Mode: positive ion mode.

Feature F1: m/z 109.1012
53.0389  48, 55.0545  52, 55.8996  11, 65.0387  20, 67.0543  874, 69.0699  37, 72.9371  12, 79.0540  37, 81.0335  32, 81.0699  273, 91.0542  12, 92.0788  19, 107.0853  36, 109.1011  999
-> The ion is C8H13+. May be an in-source fragment. Confidence 1.00. tR 497 s.
Assigned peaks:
- 109.1011: precursor
- 81.0699: C6H9+ (C2H4 lost)
- 79.0540: C6H7+ (C2H6 lost)
- 69.0699: C5H9+ (C3H4 lost)
- 67.0543: C5H7+ (C3H6 lost)
- 55.0545: C4H7+ (C4H6 lost)
- 53.0389: C4H5+ (C4H8 lost)

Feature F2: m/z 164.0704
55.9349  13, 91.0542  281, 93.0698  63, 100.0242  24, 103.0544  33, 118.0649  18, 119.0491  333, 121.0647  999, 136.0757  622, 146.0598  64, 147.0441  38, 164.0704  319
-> The ion is C9H10NO2+. Confidence 1.00. tR 499 s.
Ranked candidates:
- Tyrosine, NC(Cc1ccc(O)cc1)C(=O)O as [M+H-H2O]+, p=0.16
- O=CNC=Cc1ccc(O)cc1 as [M+H]+, p=0.04
- none of these, p=0.80
Assigned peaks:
- 164.0704: precursor
- 146.0598: C9H8NO+ (H2O lost)
- 136.0757: C8H10NO+ (CO lost)
- 121.0647: C8H9O+ (HNCO lost)
- 119.0491: C8H7O+ (CH3NO lost)
- 93.0698: C7H9+ (C2HNO2 lost)
- 91.0542: C7H7+ (C2H3NO2 lost)

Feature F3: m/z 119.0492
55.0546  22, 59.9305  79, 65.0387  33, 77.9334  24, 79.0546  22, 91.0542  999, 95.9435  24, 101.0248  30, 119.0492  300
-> Tentative composition C8H7O+. Confidence 0.84. tR 501 s.
Assigned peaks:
- 119.0492: precursor
- 91.0542: C7H7+ (CO lost)

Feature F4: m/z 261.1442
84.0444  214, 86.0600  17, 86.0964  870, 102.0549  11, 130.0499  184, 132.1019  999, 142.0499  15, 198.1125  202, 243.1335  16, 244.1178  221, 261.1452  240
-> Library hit: gamma-Glutamylleucine; C11H20N2O5; [M+H]+; OC(=O)C(CC(C)C)NC(=O)CCC(N)C(=O)O. No standard was run, so an isomer is possible. Class: Carboxylic acids and derivatives. tR 502 s.
Assigned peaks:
- 261.1452: precursor
- 244.1178: C11H18NO5+ (NH3 lost)
- 243.1335: C11H19N2O4+ (H2O lost)
- 198.1125: C10H16NO3+ (CH5NO2 lost)
- 142.0499: C6H8NO3+
- 132.1019: C6H14NO2+
- 130.0499: C5H8NO3+
- 102.0549: C4H8NO2+
- 86.0964: C5H12N+
- 86.0600: C4H8NO+
- 84.0444: C4H6NO+

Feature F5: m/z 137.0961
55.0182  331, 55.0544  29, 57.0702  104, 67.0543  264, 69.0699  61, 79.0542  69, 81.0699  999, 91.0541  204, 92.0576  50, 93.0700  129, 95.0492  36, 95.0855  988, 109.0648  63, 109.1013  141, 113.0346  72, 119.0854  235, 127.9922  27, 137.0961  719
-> The ion is C9H13O+. Confidence 1.00. tR 504 s.
Assigned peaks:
- 137.0961: precursor
- 119.0854: C9H11+ (H2O lost)
- 109.1013: C8H13+ (CO lost)
- 109.0648: C7H9O+ (C2H4 lost)
- 95.0855: C7H11+ (C2H2O lost)
- 93.0700: C7H9+ (C2H4O lost)
- 91.0541: C7H7+ (C2H6O lost)
- 81.0699: C6H9+ (C3H4O lost)
- 79.0542: C6H7+ (C3H6O lost)
- 69.0699: C5H9+ (C4H4O lost)
- 67.0543: C5H7+ (C4H6O lost)
- 57.0702: C4H9+ (C5H4O lost)
- 55.0182: C3H3O+ (C6H10 lost)

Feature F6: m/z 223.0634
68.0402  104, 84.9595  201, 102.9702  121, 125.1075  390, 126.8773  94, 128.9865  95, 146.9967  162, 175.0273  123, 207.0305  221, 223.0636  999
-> No annotation. tR 506 s.

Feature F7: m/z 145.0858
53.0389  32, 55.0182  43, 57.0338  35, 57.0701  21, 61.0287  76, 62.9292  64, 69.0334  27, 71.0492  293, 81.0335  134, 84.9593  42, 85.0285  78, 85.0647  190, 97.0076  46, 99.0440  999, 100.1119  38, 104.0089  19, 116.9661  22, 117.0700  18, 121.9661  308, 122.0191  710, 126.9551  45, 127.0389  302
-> Ion C7H13O3+, likely [M+H]+ of C7H12O3; structure open. Confidence 0.92. tR 507 s.
Ranked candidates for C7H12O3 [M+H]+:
- Ethyl levulinate, CCOC(=O)CCC(C)=O, p=0.37
- 6-ethoxyoxan-2-one, CCOC1CCCC(=O)O1, p=0.04
- none of these, p=0.59
Assigned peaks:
- 99.0440: C5H7O2+ (C2H6O lost)
- 85.0647: C5H9O+ (C2H4O2 lost)
- 85.0285: C4H5O2+ (C3H8O lost)
- 81.0335: C5H5O+ (C2H8O2 lost)
- 71.0492: C4H7O+ (C3H6O2 lost)
- 61.0287: C2H5O2+ (C5H8O lost)
- 55.0182: C3H3O+ (C4H10O2 lost)

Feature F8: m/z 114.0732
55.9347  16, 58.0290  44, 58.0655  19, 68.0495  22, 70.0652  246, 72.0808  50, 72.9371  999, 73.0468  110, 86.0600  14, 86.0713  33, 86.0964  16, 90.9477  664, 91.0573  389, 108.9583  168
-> Not annotated. tR 509 s.

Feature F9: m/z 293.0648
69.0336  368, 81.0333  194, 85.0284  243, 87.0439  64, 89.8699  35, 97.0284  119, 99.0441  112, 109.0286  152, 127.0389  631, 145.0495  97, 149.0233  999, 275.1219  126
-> Tentative composition C14H13O7+. Confidence 0.89. tR 510 s.
Assigned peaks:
- 149.0233: C8H5O3+
- 145.0495: C6H9O4+
- 127.0389: C6H7O3+
- 109.0286: C6H5O2+
- 99.0441: C5H7O2+
- 97.0284: C5H5O2+
- 87.0439: C4H7O2+
- 85.0284: C4H5O2+
- 81.0333: C5H5O+
- 69.0336: C4H5O+

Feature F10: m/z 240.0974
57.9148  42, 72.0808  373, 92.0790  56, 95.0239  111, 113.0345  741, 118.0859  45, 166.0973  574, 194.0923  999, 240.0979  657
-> Ion C10H14N3O4+, likely [M+H]+ of C10H13N3O4; structure open. Likely class: Carboxylic acids and derivatives. Confidence 0.73. tR 511 s.
Ranked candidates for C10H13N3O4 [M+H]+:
- CC(C)C(NC(=O)C(=O)c1cnc[nH]1)C(=O)O (in silico), p=0.12
- none of these, p=0.88
Assigned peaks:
- 240.0979: precursor
- 194.0923: C9H12N3O2+ (CH2O2 lost)
- 166.0973: C8H12N3O+ (C2H2O3 lost)
- 113.0345: C4H5N2O2+
- 95.0239: C4H3N2O+
- 72.0808: C4H10N+

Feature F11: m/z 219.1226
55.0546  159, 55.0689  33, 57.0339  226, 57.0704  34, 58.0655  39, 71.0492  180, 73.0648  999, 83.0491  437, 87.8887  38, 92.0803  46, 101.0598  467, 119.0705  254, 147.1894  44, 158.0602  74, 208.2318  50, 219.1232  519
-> The ion is C10H19O5+. Confidence 0.98. tR 511 s.
Assigned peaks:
- 219.1232: precursor
- 119.0705: C5H11O3+
- 101.0598: C5H9O2+
- 83.0491: C5H7O+
- 73.0648: C4H9O+
- 71.0492: C4H7O+
- 57.0339: C3H5O+
- 55.0546: C4H7+

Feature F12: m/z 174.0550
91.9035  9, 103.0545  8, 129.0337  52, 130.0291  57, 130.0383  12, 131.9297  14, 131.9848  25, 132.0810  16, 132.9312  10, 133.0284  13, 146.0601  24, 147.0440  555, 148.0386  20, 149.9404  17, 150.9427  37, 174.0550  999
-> The ion is C10H8NO2+. Confidence 1.00. tR 511 s.
Ranked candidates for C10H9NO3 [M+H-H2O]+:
- 2-(2-hydroxyethyl)isoindole-1,3-dione, O=C1c2ccccc2C(=O)N1CCO, p=0.10
- none of these, p=0.90
Assigned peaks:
- 174.0550: precursor
- 147.0440: C9H7O2+ (HCN lost)
- 146.0601: C9H8NO+ (CO lost)
- 129.0337: C9H5O+ (CH3NO lost)

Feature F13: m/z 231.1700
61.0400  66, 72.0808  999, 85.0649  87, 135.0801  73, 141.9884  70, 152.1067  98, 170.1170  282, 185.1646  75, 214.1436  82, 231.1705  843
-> Ion C11H23N2O3+, likely [M+H]+ of C11H22N2O3; structure open. Likely class: Carboxylic acids and derivatives. Confidence 0.93. tR 512 s.
Ranked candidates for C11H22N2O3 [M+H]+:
- ValylIsoleucine, CCC(C)C(NC(=O)C(N)C(C)C)C(=O)O, p=0.30
- Valylleucine, CC(C)CC(NC(=O)C(N)C(C)C)C(=O)O, p=0.07
- none of these, p=0.63
Assigned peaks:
- 231.1705: precursor
- 214.1436: C11H20NO3+ (NH3 lost)
- 185.1646: C10H21N2O+ (CH2O2 lost)
- 170.1170: C9H16NO2+ (C2H7NO lost)
- 152.1067: C9H14NO+ (C2H9NO2 lost)
- 135.0801: C9H11O+ (C2H12N2O2 lost)
- 85.0649: C5H9O+
- 72.0808: C4H10N+

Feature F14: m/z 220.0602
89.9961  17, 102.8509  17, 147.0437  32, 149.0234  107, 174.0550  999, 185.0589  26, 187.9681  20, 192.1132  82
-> Ion C11H10NO4+, likely [M+H]+ of C11H9NO4; structure open. Confidence 0.93. tR 513 s.
Ranked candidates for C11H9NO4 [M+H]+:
- Cc1ccc2c(c1)C(=O)N(CC(=O)O)C2=O, p=0.49
- 2-(1,3-dioxoisoindol-2-yl)propanoic acid, CC(C(=O)O)N1C(=O)c2ccccc2C1=O, p=0.04
- none of these, p=0.47
Assigned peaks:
- 174.0550: C10H8NO2+ (CH2O2 lost)
- 149.0234: C8H5O3+ (C3H5NO lost)

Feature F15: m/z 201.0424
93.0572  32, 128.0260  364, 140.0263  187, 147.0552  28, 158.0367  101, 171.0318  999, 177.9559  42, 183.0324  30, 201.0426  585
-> Ion C8H10ClN2O2+, likely [M+H]+ of C8H9ClN2O2; structure open. Likely class: Benzene and substituted derivatives. Confidence 0.97. tR 514 s.
Ranked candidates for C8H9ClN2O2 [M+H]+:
- [3-chloro-4-(hydroxymethyl)phenyl]urea, NC(=O)Nc1ccc(CO)c(Cl)c1, p=0.32
- none of these, p=0.68
Assigned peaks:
- 201.0426: precursor
- 171.0318: C7H8ClN2O+ (CH2O lost)
- 158.0367: C7H9ClNO+ (HNCO lost)
- 140.0263: C7H7ClN+ (CH3NO2 lost)
- 128.0260: C6H7ClN+ (C2H3NO2 lost)

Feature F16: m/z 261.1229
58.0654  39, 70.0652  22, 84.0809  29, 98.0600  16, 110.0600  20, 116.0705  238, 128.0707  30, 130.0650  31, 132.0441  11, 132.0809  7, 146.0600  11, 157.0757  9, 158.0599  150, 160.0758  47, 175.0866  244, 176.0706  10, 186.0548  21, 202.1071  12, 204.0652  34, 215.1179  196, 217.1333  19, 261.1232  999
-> Ion C14H17N2O3+, likely [M+H]+ of C14H16N2O3; structure open. Likely class: Carboxylic acids and derivatives. Confidence 0.89. tR 521 s.
Ranked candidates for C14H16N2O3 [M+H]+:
- CC1(C)NC(C(=O)O)CC12C(O)=Nc1ccccc12 (in silico), p=0.13
- CCC1NC(C(=O)O)CC12C(=O)Nc1ccccc12 (in silico), p=0.05
- none of these, p=0.82
Assigned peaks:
- 261.1232: precursor
- 217.1333: C13H17N2O+ (CO2 lost)
- 215.1179: C13H15N2O+ (CH2O2 lost)
- 204.0652: C11H10NO3+ (C3H7N lost)
- 186.0548: C11H8NO2+ (C3H9NO lost)
- 176.0706: C10H10NO2+ (C4H7NO lost)
- 175.0866: C10H11N2O+ (C4H6O2 lost)
- 160.0758: C10H10NO+
- 158.0599: C10H8NO+
- 146.0600: C9H8NO+
- 132.0441: C8H6NO+
- 130.0650: C9H8N+
- 128.0707: C6H10NO2+
- 116.0705: C5H10NO2+
- 110.0600: C6H8NO+
- 98.0600: C5H8NO+
- 84.0809: C5H10N+
- 70.0652: C4H8N+
- 58.0654: C3H8N+

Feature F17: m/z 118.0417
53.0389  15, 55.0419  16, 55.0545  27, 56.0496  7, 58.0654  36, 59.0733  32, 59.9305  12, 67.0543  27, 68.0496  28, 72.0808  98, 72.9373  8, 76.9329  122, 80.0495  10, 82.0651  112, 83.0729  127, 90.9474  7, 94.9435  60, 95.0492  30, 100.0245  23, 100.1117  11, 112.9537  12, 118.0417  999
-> The ion is C5H9ClN+. May be an in-source fragment. Confidence 0.95. tR 521 s.
Assigned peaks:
- 118.0417: precursor
- 82.0651: C5H8N+ (HCl lost)
- 68.0496: C4H6N+ (CH3Cl lost)
- 67.0543: C5H7+ (H2ClN lost)
- 58.0654: C3H8N+ (C2HCl lost)
- 56.0496: C3H6N+ (C2H3Cl lost)
- 55.0545: C4H7+ (CH2ClN lost)
- 53.0389: C4H5+ (CH4ClN lost)

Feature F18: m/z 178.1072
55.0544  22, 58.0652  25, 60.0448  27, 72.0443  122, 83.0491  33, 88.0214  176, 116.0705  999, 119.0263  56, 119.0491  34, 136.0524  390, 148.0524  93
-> Ion C7H16NO4+, likely [M+H]+ of C7H15NO4; structure open. Confidence 0.94. tR 522 s.
Ranked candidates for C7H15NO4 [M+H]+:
- 2-(2-hydroxyethoxy)ethyl N,N-dimethylcarbamate, CN(C)C(=O)OCCOCCO, p=0.48
- none of these, p=0.52
Assigned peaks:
- 116.0705: C5H10NO2+ (C2H6O2 lost)
- 72.0443: C3H6NO+

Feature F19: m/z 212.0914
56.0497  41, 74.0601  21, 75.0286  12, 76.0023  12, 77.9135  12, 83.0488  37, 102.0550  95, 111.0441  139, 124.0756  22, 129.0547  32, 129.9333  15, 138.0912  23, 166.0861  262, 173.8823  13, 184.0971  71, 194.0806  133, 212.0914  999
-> The ion is C10H14NO4+. Confidence 1.00. tR 526 s.
Assigned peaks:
- 212.0914: precursor
- 194.0806: C10H12NO3+ (H2O lost)
- 184.0971: C9H14NO3+ (CO lost)
- 166.0861: C9H12NO2+ (CH2O2 lost)
- 138.0912: C8H12NO+ (C2H2O3 lost)
- 129.0547: C6H9O3+ (C4H5NO lost)
- 124.0756: C7H10NO+ (C3H4O3 lost)
- 111.0441: C6H7O2+
- 102.0550: C4H8NO2+
- 83.0488: C5H7O+
- 76.0023: CH2NO3+
- 74.0601: C3H8NO+
- 56.0497: C3H6N+

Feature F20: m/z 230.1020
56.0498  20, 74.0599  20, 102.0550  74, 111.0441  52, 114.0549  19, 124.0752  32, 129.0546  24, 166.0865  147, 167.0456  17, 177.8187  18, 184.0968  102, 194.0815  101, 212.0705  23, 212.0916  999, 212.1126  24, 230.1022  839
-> Ion C10H16NO5+, likely [M+H]+ of C10H15NO5; structure open. Confidence 0.70. tR 526 s.
Assigned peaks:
- 230.1022: precursor
- 212.0916: C10H14NO4+ (H2O lost)
- 194.0815: C10H12NO3+ (2 H2O lost)
- 184.0968: C9H14NO3+ (CH2O2 lost)
- 166.0865: C9H12NO2+ (CH2O2 + H2O lost)
- 111.0441: C6H7O2+
- 102.0550: C4H8NO2+

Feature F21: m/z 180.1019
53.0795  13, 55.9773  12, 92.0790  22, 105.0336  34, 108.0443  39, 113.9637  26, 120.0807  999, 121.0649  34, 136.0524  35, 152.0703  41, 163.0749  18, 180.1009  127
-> Ion C10H14NO2+, likely [M+H]+ of C10H13NO2; structure open. Confidence 0.92. tR 529 s.
Ranked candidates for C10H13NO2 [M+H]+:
- N-[4-(2-hydroxyethyl)phenyl]acetamide, CC(=O)Nc1ccc(CCO)cc1, p=0.06
- Methyl l-phenylalaninate, COC(=O)C(N)Cc1ccccc1, p=0.04
- none of these, p=0.90
Assigned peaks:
- 180.1009: precursor
- 152.0703: C8H10NO2+ (C2H4 lost)
- 120.0807: C8H10N+ (C2H4O2 lost)

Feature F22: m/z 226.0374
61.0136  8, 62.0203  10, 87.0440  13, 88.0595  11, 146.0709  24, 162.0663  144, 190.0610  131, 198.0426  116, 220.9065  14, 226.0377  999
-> Ion C9H9ClN3O2+, likely [M+H]+ of C9H8ClN3O2; structure open. Confidence 0.93. tR 531 s.
Assigned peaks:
- 226.0377: precursor
- 198.0426: C8H9ClN3O+ (CO lost)
- 190.0610: C9H8N3O2+ (HCl lost)
- 162.0663: C8H8N3O+ (CHClO lost)
- 146.0709: C8H8N3+ (CHClO2 lost)
- 87.0440: C4H7O2+

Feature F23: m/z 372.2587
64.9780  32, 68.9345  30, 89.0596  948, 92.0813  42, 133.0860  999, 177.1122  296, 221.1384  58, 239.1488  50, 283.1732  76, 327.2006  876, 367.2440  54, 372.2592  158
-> Ion C16H38NO8+, likely [M+NH4]+ of C16H34O8; structure open. Likely class: Organooxygen compounds. Confidence 0.95. tR 533 s.
Ranked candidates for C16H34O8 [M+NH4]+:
- CCOCCOCCOCCOCCOCCOCCOCCO, p=0.20
- none of these, p=0.80
Assigned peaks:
- 372.2592: precursor
- 327.2006: C14H31O8+ (C2H7N lost)
- 239.1488: C10H23O6+
- 177.1122: C8H17O4+
- 133.0860: C6H13O3+
- 89.0596: C4H9O2+

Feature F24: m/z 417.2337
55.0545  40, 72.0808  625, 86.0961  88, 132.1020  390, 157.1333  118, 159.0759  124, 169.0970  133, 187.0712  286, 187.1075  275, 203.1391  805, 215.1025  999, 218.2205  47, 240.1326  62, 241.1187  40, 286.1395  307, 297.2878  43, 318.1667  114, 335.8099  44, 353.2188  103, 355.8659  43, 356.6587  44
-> Ion C18H33N4O7+, likely [M+H]+ of C18H32N4O7; structure open. Likely class: Polypeptides. Confidence 0.99. tR 535 s.
Ranked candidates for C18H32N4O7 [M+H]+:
- CCC(C)C(NC(=O)C(C)NC(=O)C(CC(=O)O)NC(=O)C(N)C(C)C)C(=O)O (in silico), p=0.06
- CC(C)CC(NC(=O)C(C)NC(=O)C(CC(=O)O)NC(=O)C(N)C(C)C)C(=O)O (in silico), p=0.06
- none of these, p=0.88
Assigned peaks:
- 353.2188: C17H29N4O4+ (CH2O2 + H2O lost)
- 318.1667: C13H24N3O6+ (C5H9NO lost)
- 286.1395: C12H20N3O5+
- 215.1025: C9H15N2O4+
- 203.1391: C9H19N2O3+
- 187.1075: C8H15N2O3+
- 187.0712: C7H11N2O4+
- 169.0970: C8H13N2O2+
- 159.0759: C6H11N2O3+
- 157.1333: C8H17N2O+
- 132.1020: C6H14NO2+
- 86.0961: C5H12N+
- 72.0808: C4H10N+
- 55.0545: C4H7+

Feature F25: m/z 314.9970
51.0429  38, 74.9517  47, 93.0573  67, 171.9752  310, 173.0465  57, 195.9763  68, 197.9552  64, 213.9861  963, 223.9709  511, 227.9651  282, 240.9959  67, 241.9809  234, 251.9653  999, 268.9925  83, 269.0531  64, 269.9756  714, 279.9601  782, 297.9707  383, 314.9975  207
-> Ion C11H12BrN2O4+, likely [M+H]+ of C11H11BrN2O4; structure open. Confidence 0.98. tR 537 s.
Ranked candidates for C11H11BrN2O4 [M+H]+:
- NC(CC(=O)c1ccc(Br)cc1NC=O)C(=O)O (in silico), p=0.12
- NC(CC(=O)c1cc(Br)ccc1NC=O)C(=O)O (in silico), p=0.03
- none of these, p=0.85
Assigned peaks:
- 314.9975: precursor
- 297.9707: C11H9BrNO4+ (NH3 lost)
- 279.9601: C11H7BrNO3+ (H2O + NH3 lost)
- 269.9756: C10H9BrNO3+ (CH3NO lost)
- 268.9925: C10H10BrN2O2+ (CH2O2 lost)
- 251.9653: C10H7BrNO2+ (CH5NO2 lost)
- 241.9809: C9H9BrNO2+ (C2H3NO2 lost)
- 227.9651: C8H7BrNO2+ (C3H5NO2 lost)
- 223.9709: C9H7BrNO+ (C2H5NO3 lost)
- 213.9861: C8H9BrNO+
- 197.9552: C7H5BrNO+
- 195.9763: C8H7BrN+
- 171.9752: C6H7BrN+

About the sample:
Species: Homo sapiens
Preparation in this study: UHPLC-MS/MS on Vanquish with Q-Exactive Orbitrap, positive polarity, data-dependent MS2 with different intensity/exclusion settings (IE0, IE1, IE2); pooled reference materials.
Run details: material: serum (reference material SRM 909c); method: LC-MS/MS positive, data-dependent MS2 setting IE1
Title: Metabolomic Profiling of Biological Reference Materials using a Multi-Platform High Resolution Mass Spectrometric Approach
